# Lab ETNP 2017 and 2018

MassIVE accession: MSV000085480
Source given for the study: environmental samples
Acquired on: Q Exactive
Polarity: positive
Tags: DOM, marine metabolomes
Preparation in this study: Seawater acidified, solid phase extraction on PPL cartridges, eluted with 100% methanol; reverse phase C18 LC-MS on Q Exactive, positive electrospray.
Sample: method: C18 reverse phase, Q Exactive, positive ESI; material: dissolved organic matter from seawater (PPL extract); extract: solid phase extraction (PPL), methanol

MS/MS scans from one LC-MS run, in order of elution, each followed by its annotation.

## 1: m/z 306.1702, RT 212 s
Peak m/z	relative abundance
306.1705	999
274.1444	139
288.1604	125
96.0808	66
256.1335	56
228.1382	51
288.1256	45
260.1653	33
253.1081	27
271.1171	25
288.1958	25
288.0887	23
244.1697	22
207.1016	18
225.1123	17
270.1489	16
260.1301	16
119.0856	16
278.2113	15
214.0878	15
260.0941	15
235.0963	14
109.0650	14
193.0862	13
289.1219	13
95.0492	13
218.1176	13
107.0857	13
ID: Ion C17H24NO4+, likely [M+H]+ of C17H23NO4; structure open.
Peak assignments: 95.0492 C6H7O+ | 96.0808 C6H10N+ | 107.0857 C8H11+ | 109.0650 C7H9O+ | 119.0856 C9H11+ | 193.0862 C11H13O3+ | 207.1016 C12H15O3+ | 218.1176 C13H16NO2+ | 225.1123 C12H17O4+ | 228.1382 C15H18NO+ | 235.0963 C13H15O4+ | 244.1697 C16H22NO+ | 256.1335 C16H18NO2+ | 260.1653 C16H22NO2+ | 270.1489 C17H20NO2+ | 274.1444 C16H20NO3+ | 288.1604 C17H22NO3+ | 306.1705 C17H24NO4+ precursor

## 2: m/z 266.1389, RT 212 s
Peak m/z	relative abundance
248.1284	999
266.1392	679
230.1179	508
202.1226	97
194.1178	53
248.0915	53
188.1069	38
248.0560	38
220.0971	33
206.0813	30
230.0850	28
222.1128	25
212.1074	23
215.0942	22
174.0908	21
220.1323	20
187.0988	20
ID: Composition C14H20NO4+; not identified further.
Peak assignments: 194.1178 C11H16NO2+ | 202.1226 C13H16NO+ | 230.1179 C14H16NO2+ | 248.1284 C14H18NO3+ | 266.1392 C14H20NO4+ precursor

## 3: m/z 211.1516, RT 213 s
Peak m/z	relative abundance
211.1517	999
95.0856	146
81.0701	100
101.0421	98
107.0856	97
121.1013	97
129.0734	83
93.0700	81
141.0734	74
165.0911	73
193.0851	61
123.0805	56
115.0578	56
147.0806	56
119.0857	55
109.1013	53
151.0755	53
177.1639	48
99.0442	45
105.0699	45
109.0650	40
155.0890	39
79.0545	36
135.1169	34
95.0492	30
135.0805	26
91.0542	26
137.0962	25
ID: Composition C13H23S+; not identified further.
Peak assignments: 79.0545 C6H7+ | 81.0701 C6H9+ | 91.0542 C7H7+ | 93.0700 C7H9+ | 95.0856 C7H11+ | 101.0421 C5H9S+ | 105.0699 C8H9+ | 107.0856 C8H11+ | 109.1013 C8H13+ | 115.0578 C6H11S+ | 119.0857 C9H11+ | 129.0734 C7H13S+ | 135.1169 C10H15+ | 141.0734 C8H13S+ | 155.0890 C9H15S+ | 177.1639 C13H21+ | 211.1517 C13H23S+ precursor

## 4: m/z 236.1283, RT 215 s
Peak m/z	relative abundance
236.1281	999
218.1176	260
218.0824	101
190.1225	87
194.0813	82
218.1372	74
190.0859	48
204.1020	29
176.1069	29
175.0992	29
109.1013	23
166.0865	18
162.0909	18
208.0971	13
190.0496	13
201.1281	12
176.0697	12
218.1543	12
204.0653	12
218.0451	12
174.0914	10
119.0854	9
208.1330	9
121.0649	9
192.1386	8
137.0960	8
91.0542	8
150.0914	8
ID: Composition C13H18NO3+; not identified further.
Peak assignments: 109.1013 C8H13+ | 162.0909 C10H12NO+ | 166.0865 C9H12NO2+ | 175.0992 C11H13NO+• | 176.1069 C11H14NO+ | 190.0859 C11H12NO2+ | 190.1225 C12H16NO+ | 194.0813 C10H12NO3+ | 204.1020 C12H14NO2+ | 208.0971 C11H14NO3+ | 218.1176 C13H16NO2+ | 236.1281 C13H18NO3+ precursor

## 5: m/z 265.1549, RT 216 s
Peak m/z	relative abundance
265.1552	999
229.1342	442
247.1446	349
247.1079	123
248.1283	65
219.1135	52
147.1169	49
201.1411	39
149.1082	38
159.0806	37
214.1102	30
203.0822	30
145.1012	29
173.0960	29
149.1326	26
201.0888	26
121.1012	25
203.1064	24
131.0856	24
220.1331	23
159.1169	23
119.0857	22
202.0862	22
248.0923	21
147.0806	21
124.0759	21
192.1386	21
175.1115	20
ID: Composition C14H21N2O3+; not identified further.
Peak assignments: 119.0857 C9H11+ | 124.0759 C7H10NO+ | 131.0856 C10H11+ | 147.0806 C10H11O+ | 147.1169 C11H15+ | 149.1082 C9H13N2+ | 149.1326 C11H17+ | 159.0806 C11H11O+ | 159.1169 C12H15+ | 173.0960 C12H13O+ | 175.1115 C12H15O+ | 192.1386 C12H18NO+ | 202.0862 C12H12NO2+ | 203.0822 C11H11N2O2+ | 203.1064 C13H15O2+ | 219.1135 C12H15N2O2+ | 220.1331 C13H18NO2+ | 229.1342 C14H17N2O+ | 247.1446 C14H19N2O2+ | 248.1283 C14H18NO3+ | 265.1552 C14H21N2O3+ precursor

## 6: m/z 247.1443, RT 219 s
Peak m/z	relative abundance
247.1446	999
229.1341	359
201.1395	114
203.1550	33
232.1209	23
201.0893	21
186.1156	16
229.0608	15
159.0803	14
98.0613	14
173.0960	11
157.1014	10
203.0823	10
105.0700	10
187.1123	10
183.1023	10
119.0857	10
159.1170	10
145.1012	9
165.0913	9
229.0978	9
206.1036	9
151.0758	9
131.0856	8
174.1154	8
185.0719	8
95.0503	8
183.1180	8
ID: Composition C14H19N2O2+; not identified further.
Peak assignments: 201.1395 C13H17N2+ | 203.1550 C13H19N2+ | 229.1341 C14H17N2O+ | 247.1446 C14H19N2O2+ precursor

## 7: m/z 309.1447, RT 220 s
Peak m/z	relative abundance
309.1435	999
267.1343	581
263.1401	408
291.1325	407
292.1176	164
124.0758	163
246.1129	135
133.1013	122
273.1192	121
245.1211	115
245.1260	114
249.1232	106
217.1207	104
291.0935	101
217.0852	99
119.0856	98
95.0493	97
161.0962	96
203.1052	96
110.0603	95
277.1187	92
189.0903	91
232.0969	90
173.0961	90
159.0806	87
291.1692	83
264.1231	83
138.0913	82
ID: Composition C15H21N2O5+; not identified further.
Peak assignments: 95.0493 C6H7O+ | 110.0603 C6H8NO+ | 119.0856 C9H11+ | 124.0758 C7H10NO+ | 138.0913 C8H12NO+ | 159.0806 C11H11O+ | 161.0962 C11H13O+ | 173.0961 C12H13O+ | 189.0903 C12H13O2+ | 217.0852 C13H13O3+ | 232.0969 C13H14NO3+ | 246.1129 C14H16NO3+ | 249.1232 C13H17N2O3+ | 263.1401 C14H19N2O3+ | 264.1231 C14H18NO4+ | 267.1343 C13H19N2O4+ | 277.1187 C14H17N2O4+ | 292.1176 C15H18NO5+ | 309.1435 C15H21N2O5+ precursor

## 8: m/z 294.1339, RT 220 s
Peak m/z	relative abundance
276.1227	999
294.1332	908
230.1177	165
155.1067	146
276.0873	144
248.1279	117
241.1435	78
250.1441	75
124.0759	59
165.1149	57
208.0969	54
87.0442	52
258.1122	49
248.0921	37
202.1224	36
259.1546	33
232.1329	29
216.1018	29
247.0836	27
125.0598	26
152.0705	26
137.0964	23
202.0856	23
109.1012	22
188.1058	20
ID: Ion C15H20NO5+, likely [M+H]+ of C15H19NO5; structure open.
Peak assignments: 87.0442 C4H7O2+ | 124.0759 C7H10NO+ | 155.1067 C9H15O2+ | 208.0969 C11H14NO3+ | 230.1177 C14H16NO2+ | 248.1279 C14H18NO3+ | 250.1441 C14H20NO3+ | 258.1122 C15H16NO3+ | 276.1227 C15H18NO4+ | 294.1332 C15H20NO5+ precursor

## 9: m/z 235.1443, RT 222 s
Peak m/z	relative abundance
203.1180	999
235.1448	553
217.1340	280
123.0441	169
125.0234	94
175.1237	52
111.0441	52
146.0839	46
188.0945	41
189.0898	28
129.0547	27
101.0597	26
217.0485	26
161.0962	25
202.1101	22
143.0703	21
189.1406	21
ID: Ion C13H19N2O2+, likely [M+H]+ of C13H18N2O2; structure open.
Peak assignments: 111.0441 C6H7O2+ | 123.0441 C7H7O2+ | 175.1237 C11H15N2+ | 203.1180 C12H15N2O+ | 217.1340 C13H17N2O+ | 235.1448 C13H19N2O2+ precursor

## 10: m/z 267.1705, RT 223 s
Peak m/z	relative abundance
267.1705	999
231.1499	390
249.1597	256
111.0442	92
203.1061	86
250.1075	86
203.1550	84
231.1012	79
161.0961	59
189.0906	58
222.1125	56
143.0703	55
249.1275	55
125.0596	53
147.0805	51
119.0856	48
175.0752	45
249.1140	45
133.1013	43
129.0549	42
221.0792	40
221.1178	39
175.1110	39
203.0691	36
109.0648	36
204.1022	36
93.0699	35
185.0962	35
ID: Composition C14H23N2O3+; not identified further.
Peak assignments: 93.0699 C7H9+ | 109.0648 C7H9O+ | 111.0442 C6H7O2+ | 119.0856 C9H11+ | 125.0596 C7H9O2+ | 129.0549 C6H9O3+ | 143.0703 C7H11O3+ | 147.0805 C10H11O+ | 161.0961 C11H13O+ | 175.0752 C11H11O2+ | 175.1110 C12H15O+ | 185.0962 C13H13O+ | 189.0906 C12H13O2+ | 203.1061 C13H15O2+ | 203.1550 C13H19N2+ | 204.1022 C12H14NO2+ | 221.1178 C13H17O3+ | 222.1125 C12H16NO3+ | 231.1499 C14H19N2O+ | 249.1597 C14H21N2O2+ | 267.1705 C14H23N2O3+ precursor

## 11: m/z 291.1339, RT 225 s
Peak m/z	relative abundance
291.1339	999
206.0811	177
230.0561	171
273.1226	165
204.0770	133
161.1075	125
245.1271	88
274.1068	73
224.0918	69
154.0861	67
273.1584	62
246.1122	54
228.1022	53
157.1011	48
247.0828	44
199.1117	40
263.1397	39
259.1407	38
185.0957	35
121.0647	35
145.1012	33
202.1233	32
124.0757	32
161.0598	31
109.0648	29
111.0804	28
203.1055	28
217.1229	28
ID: Composition C15H19N2O4+; not identified further.
Peak assignments: 109.0648 C7H9O+ | 111.0804 C7H11O+ | 121.0647 C8H9O+ | 124.0757 C7H10NO+ | 154.0861 C8H12NO2+ | 157.1011 C12H13+ | 161.0598 C10H9O2+ | 161.1075 C10H13N2+ | 185.0957 C13H13O+ | 199.1117 C14H15O+ | 202.1233 C13H16NO+ | 206.0811 C11H12NO3+ | 217.1229 C14H17O2+ | 224.0918 C11H14NO4+ | 228.1022 C14H14NO2+ | 246.1122 C14H16NO3+ | 263.1397 C14H19N2O3+ | 273.1226 C15H17N2O3+ | 274.1068 C15H16NO4+ | 291.1339 C15H19N2O4+ precursor

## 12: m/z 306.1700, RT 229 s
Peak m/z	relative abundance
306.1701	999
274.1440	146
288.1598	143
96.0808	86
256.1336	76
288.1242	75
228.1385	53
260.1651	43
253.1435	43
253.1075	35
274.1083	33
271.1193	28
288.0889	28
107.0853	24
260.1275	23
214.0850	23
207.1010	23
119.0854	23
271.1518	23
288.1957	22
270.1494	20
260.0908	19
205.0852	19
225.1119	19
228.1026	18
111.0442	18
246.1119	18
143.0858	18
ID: Ion C17H24NO4+, likely [M+H]+ of C17H23NO4; structure open.
Peak assignments: 96.0808 C6H10N+ | 107.0853 C8H11+ | 111.0442 C6H7O2+ | 119.0854 C9H11+ | 143.0858 C11H11+ | 205.0852 C12H13O3+ | 207.1010 C12H15O3+ | 225.1119 C12H17O4+ | 228.1026 C14H14NO2+ | 228.1385 C15H18NO+ | 246.1119 C14H16NO3+ | 253.1435 C14H21O4+ | 256.1336 C16H18NO2+ | 260.1275 C15H18NO3+ | 260.1651 C16H22NO2+ | 270.1494 C17H20NO2+ | 274.1440 C16H20NO3+ | 288.1598 C17H22NO3+ | 306.1701 C17H24NO4+ precursor
